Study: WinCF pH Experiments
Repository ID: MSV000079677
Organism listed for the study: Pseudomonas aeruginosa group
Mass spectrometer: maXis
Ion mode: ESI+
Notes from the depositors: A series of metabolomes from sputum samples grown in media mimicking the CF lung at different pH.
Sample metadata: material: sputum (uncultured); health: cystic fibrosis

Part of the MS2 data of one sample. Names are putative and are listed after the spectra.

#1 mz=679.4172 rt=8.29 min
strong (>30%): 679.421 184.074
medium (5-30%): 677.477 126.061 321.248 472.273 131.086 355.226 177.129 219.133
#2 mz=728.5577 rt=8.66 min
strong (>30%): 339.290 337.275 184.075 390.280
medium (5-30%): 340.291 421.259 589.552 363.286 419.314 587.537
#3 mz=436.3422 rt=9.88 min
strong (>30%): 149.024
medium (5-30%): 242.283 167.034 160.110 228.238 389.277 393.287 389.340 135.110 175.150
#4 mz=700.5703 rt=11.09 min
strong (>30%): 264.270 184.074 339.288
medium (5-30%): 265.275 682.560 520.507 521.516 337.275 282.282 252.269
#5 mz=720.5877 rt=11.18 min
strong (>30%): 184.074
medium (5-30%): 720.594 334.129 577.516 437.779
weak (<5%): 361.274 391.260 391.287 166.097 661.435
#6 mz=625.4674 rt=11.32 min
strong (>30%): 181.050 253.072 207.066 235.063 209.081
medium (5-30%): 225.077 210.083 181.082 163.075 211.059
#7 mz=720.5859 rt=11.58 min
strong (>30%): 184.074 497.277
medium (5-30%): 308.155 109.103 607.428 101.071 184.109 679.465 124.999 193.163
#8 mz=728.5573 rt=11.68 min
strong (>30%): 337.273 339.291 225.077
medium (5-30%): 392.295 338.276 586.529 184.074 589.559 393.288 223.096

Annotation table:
1 (679.4172): Unknown.
2 (728.5577): The ion is C41H79NO7P+. Class: Glycerophospholipids.
Peaks:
589.552 C39H73O3+
587.537 C39H71O3+
419.314 C26H43O4+
390.280 C27H36NO+
339.290 C21H39O3+
337.275 C21H37O3+
184.075 C12H10NO+
3 (436.3422): The ion is C26H46NO4+. Class: Benzene and substituted derivatives.
Peaks:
242.283 C16H36N+
167.034 C8H7O4+
149.024 C8H5O3+
4 (700.5703): Level 3: HexCer 18:1;O2/16:0 | C40H77NO8 | [M+H]+. Double-bond positions are not determined.
Peaks:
682.560 C40H76NO7+ (H2O lost)
520.507 C34H66NO2+
339.288 C21H39O3+
264.270 C18H34N+
252.269 C17H34N+
5 (720.5877): Lipid: PC O-32:0 (C40H82NO7P, [M+H]+). Only the total of carbons and double bonds is known.
Peaks:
720.594 C40H83NO7P+ (precursor)
577.516 C37H69O4+
391.260 C20H40O5P+
361.274 C23H37O3+
184.074 C5H15NO4P+
6 (625.4674): Unassigned.
7 (720.5859): Lipid: PC O-32:0 (C40H82NO7P, [M+H]+). Only the total of carbons and double bonds is known.
Peaks:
184.109 C6H19NO3P+
184.074 C12H10NO+
124.999 C2H6O4P+
8 (728.5573): The ion is C41H79NO7P+. Class: Glycerophospholipids.
Peaks:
586.529 C35H73NO3P+
393.288 C23H39NO4+•
392.295 C27H38NO+
337.273 C21H37O3+
223.096 C12H15O4+
184.074 C5H15NO4P+
